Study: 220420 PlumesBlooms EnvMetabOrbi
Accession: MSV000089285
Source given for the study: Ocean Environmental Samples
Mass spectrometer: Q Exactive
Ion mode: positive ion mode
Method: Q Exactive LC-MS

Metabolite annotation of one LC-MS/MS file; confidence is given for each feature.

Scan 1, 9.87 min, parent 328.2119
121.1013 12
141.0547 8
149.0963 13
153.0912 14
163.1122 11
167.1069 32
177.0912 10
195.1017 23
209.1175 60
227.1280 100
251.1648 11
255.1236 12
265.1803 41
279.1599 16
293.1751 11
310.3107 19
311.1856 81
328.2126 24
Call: Likely formula C17H26O5 ([M+NH4]+, ion C17H30NO5+). Estimated probability 0.97.
Peaks:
  121.1013 C9H13+
  141.0547 C7H9O3+
  149.0963 C10H13O+
  153.0912 C9H13O2+
  163.1122 C11H15O+
  167.1069 C10H15O2+
  177.0912 C11H13O2+
  195.1017 C11H15O3+
  209.1175 C12H17O3+
  227.1280 C12H19O4+
  251.1648 C15H23O3+ (loss of C2H7NO2)
  255.1236 C13H19O5+ (loss of C4H11N)
  265.1803 C16H25O3+ (loss of CH5NO2)
  279.1599 C16H23O4+ (loss of CH7NO)
  293.1751 C17H25O4+ (loss of H2O + NH3)
  311.1856 C17H27O5+ (loss of NH3)
  328.2126 C17H30NO5+ (precursor)

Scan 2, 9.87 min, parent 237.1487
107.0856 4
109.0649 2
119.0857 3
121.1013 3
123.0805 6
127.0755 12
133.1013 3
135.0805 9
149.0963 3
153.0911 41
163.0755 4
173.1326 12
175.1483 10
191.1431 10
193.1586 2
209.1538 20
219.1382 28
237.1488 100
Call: Likely formula C14H20O3 ([M+H]+, ion C14H21O3+). Estimated probability 0.70.
Peaks:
  107.0856 C8H11+
  109.0649 C7H9O+
  119.0857 C9H11+
  121.1013 C9H13+
  123.0805 C8H11O+
  127.0755 C7H11O2+
  133.1013 C10H13+
  135.0805 C9H11O+
  149.0963 C10H13O+ (loss of C4H8O2)
  153.0911 C9H13O2+ (loss of C5H8O)
  163.0755 C10H11O2+ (loss of C4H10O)
  173.1326 C13H17+ (loss of CH2O2 + H2O)
  175.1483 C13H19+ (loss of CH2O3)
  191.1431 C13H19O+ (loss of CH2O2)
  193.1586 C13H21O+ (loss of CO2)
  209.1538 C13H21O2+ (loss of CO)
  219.1382 C14H19O2+ (loss of H2O)
  237.1488 C14H21O3+ (precursor)

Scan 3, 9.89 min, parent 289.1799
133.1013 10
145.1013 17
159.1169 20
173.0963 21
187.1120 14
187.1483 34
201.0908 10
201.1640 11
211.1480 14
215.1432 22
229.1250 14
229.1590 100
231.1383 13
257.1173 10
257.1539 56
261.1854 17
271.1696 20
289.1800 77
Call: The ion is C18H25O3+. Estimated probability 0.99.
Peaks:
  133.1013 C10H13+
  145.1013 C11H13+
  159.1169 C12H15+
  173.0963 C12H13O+
  187.1120 C13H15O+
  187.1483 C14H19+
  201.0908 C13H13O2+ (loss of C5H12O)
  201.1640 C15H21+ (loss of C3H4O3)
  211.1480 C16H19+ (loss of C2H6O3)
  215.1432 C15H19O+ (loss of C3H6O2)
  229.1590 C16H21O+ (loss of C2H4O2)
  231.1383 C15H19O2+ (loss of C3H6O)
  257.1539 C17H21O2+ (loss of CH4O)
  261.1854 C17H25O2+ (loss of CO)
  271.1696 C18H23O2+ (loss of H2O)
  289.1800 C18H25O3+ (precursor)

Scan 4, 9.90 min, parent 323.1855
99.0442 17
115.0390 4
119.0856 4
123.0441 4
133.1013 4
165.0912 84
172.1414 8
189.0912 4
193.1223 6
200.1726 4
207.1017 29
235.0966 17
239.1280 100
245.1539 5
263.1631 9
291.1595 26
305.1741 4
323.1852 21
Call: The ion is C18H27O5+. Estimated probability 0.99.
Peaks:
  99.0442 C5H7O2+
  115.0390 C5H7O3+
  133.1013 C10H13+
  165.0912 C10H13O2+
  193.1223 C12H17O2+
  207.1017 C12H15O3+
  235.0966 C13H15O4+ (loss of C5H12O)
  239.1280 C13H19O4+ (loss of C5H8O)
  245.1539 C16H21O2+ (loss of C2H6O3)
  291.1595 C17H23O4+ (loss of CH4O)
  323.1852 C18H27O5+ (precursor)

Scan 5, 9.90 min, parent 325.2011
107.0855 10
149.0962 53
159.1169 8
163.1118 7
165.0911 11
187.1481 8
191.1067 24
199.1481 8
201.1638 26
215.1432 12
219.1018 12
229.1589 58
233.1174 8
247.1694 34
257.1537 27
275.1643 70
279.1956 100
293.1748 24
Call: The ion is C18H29O5+. Estimated probability 1.00.
Peaks:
  107.0855 C8H11+
  149.0962 C10H13O+
  159.1169 C12H15+
  163.1118 C11H15O+
  165.0911 C10H13O2+
  187.1481 C14H19+
  191.1067 C12H15O2+
  199.1481 C15H19+
  201.1638 C15H21+
  215.1432 C15H19O+
  229.1589 C16H21O+ (loss of C2H8O4)
  247.1694 C16H23O2+ (loss of C2H6O3)
  257.1537 C17H21O2+ (loss of CH8O3)
  275.1643 C17H23O3+ (loss of CH6O2)
  279.1956 C17H27O3+ (loss of CH2O2)
  293.1748 C17H25O4+ (loss of CH4O)

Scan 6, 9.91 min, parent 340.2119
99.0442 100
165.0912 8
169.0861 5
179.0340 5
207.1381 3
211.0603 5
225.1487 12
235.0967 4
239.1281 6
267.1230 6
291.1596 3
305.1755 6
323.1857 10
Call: Likely formula C18H26O5 ([M+NH4]+, ion C18H30NO5+). Estimated probability 0.93.
Peaks:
  99.0442 C5H7O2+
  165.0912 C10H13O2+
  169.0861 C9H13O3+
  179.0340 C9H7O4+
  211.0603 C10H11O5+
  225.1487 C13H21O3+
  239.1281 C13H19O4+
  267.1230 C14H19O5+ (loss of C4H11N)
  305.1755 C18H25O4+ (loss of H2O + NH3)
  323.1857 C18H27O5+ (loss of NH3)

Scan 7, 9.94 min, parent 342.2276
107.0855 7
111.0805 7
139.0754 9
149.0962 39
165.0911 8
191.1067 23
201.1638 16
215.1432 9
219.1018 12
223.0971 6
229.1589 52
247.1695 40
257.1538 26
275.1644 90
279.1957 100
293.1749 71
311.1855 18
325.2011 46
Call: Likely formula C18H28O5 ([M+NH4]+, ion C18H32NO5+). Estimated probability 0.99.
Peaks:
  107.0855 C8H11+
  111.0805 C7H11O+
  139.0754 C8H11O2+
  149.0962 C10H13O+
  165.0911 C10H13O2+
  201.1638 C15H21+
  215.1432 C15H19O+
  229.1589 C16H21O+
  247.1695 C16H23O2+ (loss of C2H9NO3)
  257.1538 C17H21O2+ (loss of CH11NO3)
  275.1644 C17H23O3+ (loss of CH9NO2)
  279.1957 C17H27O3+ (loss of CH5NO2)
  293.1749 C17H25O4+ (loss of CH7NO)
  311.1855 C17H27O5+ (loss of CH5N)
  325.2011 C18H29O5+ (loss of NH3)

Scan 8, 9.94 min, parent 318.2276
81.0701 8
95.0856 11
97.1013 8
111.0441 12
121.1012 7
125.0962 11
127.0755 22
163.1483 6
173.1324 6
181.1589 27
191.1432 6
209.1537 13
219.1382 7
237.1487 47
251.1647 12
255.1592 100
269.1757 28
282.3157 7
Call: Likely formula C16H28O5 ([M+NH4]+, ion C16H32NO5+). Estimated probability 0.95.
Peaks:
  81.0701 C6H9+
  95.0856 C7H11+
  97.1013 C7H13+
  111.0441 C6H7O2+
  121.1012 C9H13+
  125.0962 C8H13O+
  127.0755 C7H11O2+
  163.1483 C12H19+
  173.1324 C13H17+
  181.1589 C12H21O+
  191.1432 C13H19O+
  209.1537 C13H21O2+
  219.1382 C14H19O2+ (loss of C2H13NO3)
  237.1487 C14H21O3+ (loss of C2H11NO2)
  251.1647 C15H23O3+ (loss of CH9NO2)
  255.1592 C14H23O4+ (loss of C2H9NO)
  269.1757 C15H25O4+ (loss of CH7NO)

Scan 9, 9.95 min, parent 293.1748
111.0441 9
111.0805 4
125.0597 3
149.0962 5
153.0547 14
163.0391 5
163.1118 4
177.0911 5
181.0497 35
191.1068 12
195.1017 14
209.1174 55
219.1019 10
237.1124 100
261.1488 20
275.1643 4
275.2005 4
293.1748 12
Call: The ion is C17H25O4+. Estimated probability 0.99.
Peaks:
  111.0441 C6H7O2+
  149.0962 C10H13O+
  153.0547 C8H9O3+
  163.0391 C9H7O3+
  163.1118 C11H15O+
  177.0911 C11H13O2+
  181.0497 C9H9O4+
  191.1068 C12H15O2+
  195.1017 C11H15O3+ (loss of C6H10O)
  209.1174 C12H17O3+ (loss of C5H8O)
  219.1019 C13H15O3+ (loss of C4H10O)
  237.1124 C13H17O4+ (loss of C4H8)
  261.1488 C16H21O3+ (loss of CH4O)
  293.1748 C17H25O4+ (precursor)

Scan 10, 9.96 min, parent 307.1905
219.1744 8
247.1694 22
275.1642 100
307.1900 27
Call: The ion is C18H27O4+. Estimated probability 0.99.
Peaks:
  219.1744 C15H23O+ (loss of C3H4O3)
  247.1694 C16H23O2+ (loss of C2H4O2)
  275.1642 C17H23O3+ (loss of CH4O)
  307.1900 C18H27O4+ (precursor)

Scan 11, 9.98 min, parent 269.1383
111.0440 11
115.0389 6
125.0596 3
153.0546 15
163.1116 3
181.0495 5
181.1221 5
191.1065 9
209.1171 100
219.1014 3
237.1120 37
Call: The ion is C14H21O5+. Estimated probability 1.00.
Peaks:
  111.0440 C6H7O2+
  115.0389 C5H7O3+
  153.0546 C8H9O3+
  181.0495 C9H9O4+ (loss of C5H12O)
  181.1221 C11H17O2+ (loss of C3H4O3)
  191.1065 C12H15O2+ (loss of C2H6O3)
  209.1171 C12H17O3+ (loss of C2H4O2)
  237.1120 C13H17O4+ (loss of CH4O)

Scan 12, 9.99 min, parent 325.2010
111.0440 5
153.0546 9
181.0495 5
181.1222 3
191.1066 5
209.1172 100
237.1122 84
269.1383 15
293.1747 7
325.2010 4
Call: Best ion formula, uncertain: C18H29O5+. Estimated probability 0.84.
Peaks:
  111.0440 C6H7O2+
  153.0546 C8H9O3+
  181.0495 C9H9O4+
  191.1066 C12H15O2+
  209.1172 C12H17O3+
  237.1122 C13H17O4+ (loss of C5H12O)
  269.1383 C14H21O5+ (loss of C4H8)
  293.1747 C17H25O4+ (loss of CH4O)
  325.2010 C18H29O5+ (precursor)

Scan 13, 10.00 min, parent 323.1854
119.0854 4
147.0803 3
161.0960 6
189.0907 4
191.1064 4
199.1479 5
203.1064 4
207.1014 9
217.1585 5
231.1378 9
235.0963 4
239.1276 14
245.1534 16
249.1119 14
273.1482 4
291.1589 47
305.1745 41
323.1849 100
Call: The ion is C18H27O5+. Estimated probability 1.00.
Peaks:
  119.0854 C9H11+
  147.0803 C10H11O+
  161.0960 C11H13O+
  189.0907 C12H13O2+
  191.1064 C12H15O2+
  199.1479 C15H19+
  203.1064 C13H15O2+
  207.1014 C12H15O3+
  217.1585 C15H21O+
  231.1378 C15H19O2+ (loss of C3H8O3)
  235.0963 C13H15O4+ (loss of C5H12O)
  239.1276 C13H19O4+ (loss of C5H8O)
  245.1534 C16H21O2+ (loss of C2H6O3)
  249.1119 C14H17O4+ (loss of C4H10O)
  273.1482 C17H21O3+ (loss of CH6O2)
  291.1589 C17H23O4+ (loss of CH4O)
  305.1745 C18H25O4+ (loss of H2O)
  323.1849 C18H27O5+ (precursor)

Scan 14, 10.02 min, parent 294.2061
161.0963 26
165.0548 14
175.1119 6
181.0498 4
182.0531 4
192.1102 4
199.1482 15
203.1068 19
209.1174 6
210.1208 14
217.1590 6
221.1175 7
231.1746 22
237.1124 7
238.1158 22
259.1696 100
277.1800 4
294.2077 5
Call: Likely formula C17H24O3 ([M+NH4]+, ion C17H28NO3+). Estimated probability 0.97.
Peaks:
  161.0963 C11H13O+
  165.0548 C9H9O3+
  175.1119 C12H15O+
  199.1482 C15H19+ (loss of C2H9NO3)
  209.1174 C12H17O3+ (loss of C5H11N)
  217.1590 C15H21O+ (loss of C2H7NO2)
  221.1175 C13H17O3+ (loss of C4H11N)
  231.1746 C16H23O+ (loss of CH5NO2)
  259.1696 C17H23O2+ (loss of H2O + NH3)
  294.2077 C17H28NO3+ (precursor)

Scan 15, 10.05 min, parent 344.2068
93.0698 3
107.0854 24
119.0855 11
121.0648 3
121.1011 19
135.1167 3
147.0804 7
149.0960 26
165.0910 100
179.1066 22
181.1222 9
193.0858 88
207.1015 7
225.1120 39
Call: Likely formula C17H26O6 ([M+NH4]+, ion C17H30NO6+). Estimated probability 0.98.
Peaks:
  107.0854 C8H11+
  119.0855 C9H11+
  121.1011 C9H13+
  147.0804 C10H11O+
  149.0960 C10H13O+
  165.0910 C10H13O2+
  179.1066 C11H15O2+
  181.1222 C11H17O2+
  225.1120 C12H17O4+

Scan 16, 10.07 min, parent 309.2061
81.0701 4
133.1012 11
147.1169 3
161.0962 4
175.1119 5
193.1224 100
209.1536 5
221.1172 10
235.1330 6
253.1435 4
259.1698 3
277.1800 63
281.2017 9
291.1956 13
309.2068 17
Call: The ion is C18H29O4+. Estimated probability 0.99.
Peaks:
  81.0701 C6H9+
  133.1012 C10H13+
  175.1119 C12H15O+
  193.1224 C12H17O2+
  209.1536 C13H21O2+
  221.1172 C13H17O3+ (loss of C5H12O)
  235.1330 C14H19O3+ (loss of C4H10O)
  277.1800 C17H25O3+ (loss of CH4O)
  291.1956 C18H27O3+ (loss of H2O)
  309.2068 C18H29O4+ (precursor)

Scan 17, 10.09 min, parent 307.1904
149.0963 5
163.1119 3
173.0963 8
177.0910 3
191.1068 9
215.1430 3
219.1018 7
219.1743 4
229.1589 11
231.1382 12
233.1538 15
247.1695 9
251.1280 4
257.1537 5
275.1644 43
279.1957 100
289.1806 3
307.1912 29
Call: The ion is C18H27O4+. Estimated probability 1.00.
Peaks:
  149.0963 C10H13O+
  173.0963 C12H13O+
  191.1068 C12H15O2+
  219.1018 C13H15O3+ (loss of C5H12O)
  219.1743 C15H23O+ (loss of C3H4O3)
  229.1589 C16H21O+ (loss of C2H6O3)
  231.1382 C15H19O2+ (loss of C3H8O2)
  233.1538 C15H21O2+ (loss of C3H6O2)
  247.1695 C16H23O2+ (loss of C2H4O2)
  257.1537 C17H21O2+ (loss of CH6O2)
  275.1644 C17H23O3+ (loss of CH4O)
  279.1957 C17H27O3+ (loss of CO)
  307.1912 C18H27O4+ (precursor)

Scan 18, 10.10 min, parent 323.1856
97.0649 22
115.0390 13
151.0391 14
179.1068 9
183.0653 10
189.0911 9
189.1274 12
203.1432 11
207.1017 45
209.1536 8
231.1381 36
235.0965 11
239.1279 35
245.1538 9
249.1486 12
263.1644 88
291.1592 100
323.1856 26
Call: The ion is C18H27O5+. Estimated probability 0.99.
Peaks:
  97.0649 C6H9O+
  115.0390 C5H7O3+
  151.0391 C8H7O3+
  179.1068 C11H15O2+
  183.0653 C9H11O4+
  189.0911 C12H13O2+
  189.1274 C13H17O+
  203.1432 C14H19O+
  207.1017 C12H15O3+
  209.1536 C13H21O2+
  231.1381 C15H19O2+ (loss of C3H8O3)
  235.0965 C13H15O4+ (loss of C5H12O)
  239.1279 C13H19O4+ (loss of C5H8O)
  245.1538 C16H21O2+ (loss of C2H6O3)
  249.1486 C15H21O3+ (loss of C3H6O2)
  263.1644 C16H23O3+ (loss of C2H4O2)
  291.1592 C17H23O4+ (loss of CH4O)
  323.1856 C18H27O5+ (precursor)

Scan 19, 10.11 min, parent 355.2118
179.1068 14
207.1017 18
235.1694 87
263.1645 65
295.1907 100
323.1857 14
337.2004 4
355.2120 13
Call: The ion is C19H31O6+. Estimated probability 0.99.
Peaks:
  179.1068 C11H15O2+
  207.1017 C12H15O3+
  235.1694 C15H23O2+
  263.1645 C16H23O3+ (loss of C3H8O3)
  295.1907 C17H27O4+ (loss of C2H4O2)
  323.1857 C18H27O5+ (loss of CH4O)
  337.2004 C19H29O5+ (loss of H2O)
  355.2120 C19H31O6+ (precursor)

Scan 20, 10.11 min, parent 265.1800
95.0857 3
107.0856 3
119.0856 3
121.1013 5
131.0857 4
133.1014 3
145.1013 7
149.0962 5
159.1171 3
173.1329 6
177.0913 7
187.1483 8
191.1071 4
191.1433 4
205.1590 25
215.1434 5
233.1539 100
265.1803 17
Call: Likely formula C16H24O3 ([M+H]+, ion C16H25O3+). Estimated probability 0.89.
Peaks:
  121.1013 C9H13+
  131.0857 C10H11+
  145.1013 C11H13+
  149.0962 C10H13O+
  173.1329 C13H17+ (loss of C3H8O3)
  177.0913 C11H13O2+ (loss of C5H12O)
  187.1483 C14H19+ (loss of C2H6O3)
  191.1433 C13H19O+ (loss of C3H6O2)
  205.1590 C14H21O+ (loss of C2H4O2)
  215.1434 C15H19O+ (loss of CH6O2)
  233.1539 C15H21O2+ (loss of CH4O)
  265.1803 C16H25O3+ (precursor)

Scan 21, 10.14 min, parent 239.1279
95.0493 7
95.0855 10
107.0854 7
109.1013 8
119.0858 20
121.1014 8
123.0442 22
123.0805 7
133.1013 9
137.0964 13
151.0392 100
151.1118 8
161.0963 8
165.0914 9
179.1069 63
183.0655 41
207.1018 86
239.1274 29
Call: The ion is C13H19O4+. Estimated probability 1.00.
Peaks:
  95.0493 C6H7O+
  95.0855 C7H11+
  107.0854 C8H11+
  109.1013 C8H13+
  119.0858 C9H11+
  121.1014 C9H13+
  123.0442 C7H7O2+
  123.0805 C8H11O+
  133.1013 C10H13+
  137.0964 C9H13O+
  151.0392 C8H7O3+ (loss of C5H12O)
  151.1118 C10H15O+ (loss of C3H4O3)
  161.0963 C11H13O+ (loss of C2H6O3)
  165.0914 C10H13O2+ (loss of C3H6O2)
  179.1069 C11H15O2+ (loss of C2H4O2)
  183.0655 C9H11O4+ (loss of C4H8)
  207.1018 C12H15O3+ (loss of CH4O)
  239.1274 C13H19O4+ (precursor)

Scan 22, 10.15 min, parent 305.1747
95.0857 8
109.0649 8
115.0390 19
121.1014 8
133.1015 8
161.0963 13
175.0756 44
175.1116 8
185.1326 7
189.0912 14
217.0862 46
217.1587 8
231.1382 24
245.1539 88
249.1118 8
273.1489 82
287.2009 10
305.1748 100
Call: The ion is C18H25O4+. Estimated probability 0.98.
Peaks:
  95.0857 C7H11+
  109.0649 C7H9O+
  115.0390 C5H7O3+
  121.1014 C9H13+
  133.1015 C10H13+
  161.0963 C11H13O+
  175.0756 C11H11O2+
  175.1116 C12H15O+
  185.1326 C14H17+
  189.0912 C12H13O2+
  217.0862 C13H13O3+ (loss of C5H12O)
  217.1587 C15H21O+ (loss of C3H4O3)
  231.1382 C15H19O2+ (loss of C3H6O2)
  245.1539 C16H21O2+ (loss of C2H4O2)
  249.1118 C14H17O4+ (loss of C4H8)
  273.1489 C17H21O3+ (loss of CH4O)
  305.1748 C18H25O4+ (precursor)

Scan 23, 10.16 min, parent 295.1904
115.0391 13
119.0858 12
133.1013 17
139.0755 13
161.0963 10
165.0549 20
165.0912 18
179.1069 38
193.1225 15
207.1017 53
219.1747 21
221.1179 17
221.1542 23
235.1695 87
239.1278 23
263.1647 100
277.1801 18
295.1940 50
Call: The ion is C17H27O4+. Estimated probability 0.99.
Peaks:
  115.0391 C5H7O3+
  119.0858 C9H11+
  133.1013 C10H13+
  139.0755 C8H11O2+
  161.0963 C11H13O+
  165.0549 C9H9O3+
  165.0912 C10H13O2+
  179.1069 C11H15O2+
  193.1225 C12H17O2+
  207.1017 C12H15O3+ (loss of C5H12O)
  219.1747 C15H23O+ (loss of C2H4O3)
  221.1179 C13H17O3+ (loss of C4H10O)
  221.1542 C14H21O2+ (loss of C3H6O2)
  235.1695 C15H23O2+ (loss of C2H4O2)
  239.1278 C13H19O4+ (loss of C4H8)
  263.1647 C16H23O3+ (loss of CH4O)
  277.1801 C17H25O3+ (loss of H2O)
  295.1940 C17H27O4+ (precursor)

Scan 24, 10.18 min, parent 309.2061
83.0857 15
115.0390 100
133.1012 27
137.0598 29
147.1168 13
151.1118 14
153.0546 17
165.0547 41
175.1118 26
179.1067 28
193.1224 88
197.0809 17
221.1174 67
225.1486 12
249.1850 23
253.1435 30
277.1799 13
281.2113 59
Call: The ion is C18H29O4+. Estimated probability 1.00.
Peaks:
  83.0857 C6H11+
  115.0390 C5H7O3+
  133.1012 C10H13+
  137.0598 C8H9O2+
  147.1168 C11H15+
  151.1118 C10H15O+
  153.0546 C8H9O3+
  165.0547 C9H9O3+
  175.1118 C12H15O+
  179.1067 C11H15O2+
  193.1224 C12H17O2+
  197.0809 C10H13O4+
  221.1174 C13H17O3+ (loss of C5H12O)
  225.1486 C13H21O3+ (loss of C5H8O)
  249.1850 C16H25O2+ (loss of C2H4O2)
  253.1435 C14H21O4+ (loss of C4H8)
  277.1799 C17H25O3+ (loss of CH4O)
  281.2113 C17H29O3+ (loss of CO)

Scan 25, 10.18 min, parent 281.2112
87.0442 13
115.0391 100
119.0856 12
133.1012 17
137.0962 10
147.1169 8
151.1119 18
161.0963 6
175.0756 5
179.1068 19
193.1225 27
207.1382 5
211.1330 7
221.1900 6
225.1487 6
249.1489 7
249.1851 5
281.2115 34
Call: The ion is C17H29O3+. Estimated probability 0.96.
Peaks:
  87.0442 C4H7O2+
  115.0391 C5H7O3+
  119.0856 C9H11+
  133.1012 C10H13+
  137.0962 C9H13O+
  147.1169 C11H15+
  151.1119 C10H15O+
  179.1068 C11H15O2+
  193.1225 C12H17O2+ (loss of C5H12O)
  207.1382 C13H19O2+ (loss of C4H10O)
  211.1330 C12H19O3+ (loss of C5H10)
  221.1900 C15H25O+ (loss of C2H4O2)
  225.1487 C13H21O3+ (loss of C4H8)
  249.1851 C16H25O2+ (loss of CH4O)
  281.2115 C17H29O3+ (precursor)

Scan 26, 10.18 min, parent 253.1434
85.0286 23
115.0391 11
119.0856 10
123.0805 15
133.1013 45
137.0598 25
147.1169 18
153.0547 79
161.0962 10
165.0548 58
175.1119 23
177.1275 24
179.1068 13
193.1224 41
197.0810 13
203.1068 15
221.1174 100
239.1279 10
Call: The ion is C14H21O4+. Estimated probability 1.00. Co-elutes with 24, which gives this ion as a fragment: possibly formed in the source.
Peaks:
  85.0286 C4H5O2+
  115.0391 C5H7O3+
  119.0856 C9H11+
  123.0805 C8H11O+
  133.1013 C10H13+
  137.0598 C8H9O2+
  147.1169 C11H15+
  153.0547 C8H9O3+
  161.0962 C11H13O+ (loss of C3H8O3)
  165.0548 C9H9O3+ (loss of C5H12O)
  175.1119 C12H15O+ (loss of C2H6O3)
  177.1275 C12H17O+ (loss of C2H4O3)
  179.1068 C11H15O2+ (loss of C3H6O2)
  193.1224 C12H17O2+ (loss of C2H4O2)
  197.0810 C10H13O4+ (loss of C4H8)
  203.1068 C13H15O2+ (loss of CH6O2)
  221.1174 C13H17O3+ (loss of CH4O)
  239.1279 C13H19O4+ (loss of CH2)

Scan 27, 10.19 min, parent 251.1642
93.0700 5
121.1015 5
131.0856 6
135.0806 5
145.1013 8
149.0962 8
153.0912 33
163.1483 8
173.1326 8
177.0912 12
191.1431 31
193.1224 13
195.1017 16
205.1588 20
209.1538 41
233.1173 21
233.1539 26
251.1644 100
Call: The ion is C15H23O3+. Estimated probability 1.00.
Peaks:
  93.0700 C7H9+
  121.1015 C9H13+
  131.0856 C10H11+
  135.0806 C9H11O+
  145.1013 C11H13+
  149.0962 C10H13O+
  153.0912 C9H13O2+ (loss of C6H10O)
  163.1483 C12H19+ (loss of C3H4O3)
  173.1326 C13H17+ (loss of C2H6O3)
  177.0912 C11H13O2+ (loss of C4H10O)
  191.1431 C13H19O+ (loss of C2H4O2)
  193.1224 C12H17O2+ (loss of C3H6O)
  195.1017 C11H15O3+ (loss of C4H8)
  205.1588 C14H21O+ (loss of CH2O2)
  209.1538 C13H21O2+ (loss of C2H2O)
  233.1539 C15H21O2+ (loss of H2O)
  251.1644 C15H23O3+ (precursor)

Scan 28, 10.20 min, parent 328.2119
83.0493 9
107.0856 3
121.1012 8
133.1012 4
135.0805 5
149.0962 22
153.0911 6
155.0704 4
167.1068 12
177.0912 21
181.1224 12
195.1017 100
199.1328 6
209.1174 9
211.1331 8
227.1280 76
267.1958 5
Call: The ion is C17H30NO5+. Estimated probability 0.95.
Peaks:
  83.0493 C5H7O+
  121.1012 C9H13+
  133.1012 C10H13+
  135.0805 C9H11O+
  149.0962 C10H13O+
  153.0911 C9H13O2+
  155.0704 C8H11O3+
  167.1068 C10H15O2+
  177.0912 C11H13O2+
  181.1224 C11H17O2+
  195.1017 C11H15O3+
  199.1328 C11H19O3+
  209.1174 C12H17O3+
  211.1331 C12H19O3+
  227.1280 C12H19O4+
  267.1958 C16H27O3+ (loss of CH3NO2)

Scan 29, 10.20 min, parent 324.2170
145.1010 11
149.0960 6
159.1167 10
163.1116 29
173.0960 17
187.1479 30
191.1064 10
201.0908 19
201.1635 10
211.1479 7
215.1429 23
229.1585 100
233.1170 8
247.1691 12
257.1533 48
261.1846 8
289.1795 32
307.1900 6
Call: The ion is C18H30NO4+. Estimated probability 1.00.
Peaks:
  145.1010 C11H13+
  149.0960 C10H13O+
  159.1167 C12H15+
  163.1116 C11H15O+
  173.0960 C12H13O+
  187.1479 C14H19+
  191.1064 C12H15O2+
  201.1635 C15H21+
  211.1479 C16H19+
  215.1429 C15H19O+
  229.1585 C16H21O+ (loss of C2H9NO3)
  247.1691 C16H23O2+ (loss of C2H7NO2)
  257.1533 C17H21O2+ (loss of CH9NO2)
  261.1846 C17H25O2+ (loss of CH5NO2)
  289.1795 C18H25O3+ (loss of H2O + NH3)
  307.1900 C18H27O4+ (loss of NH3)
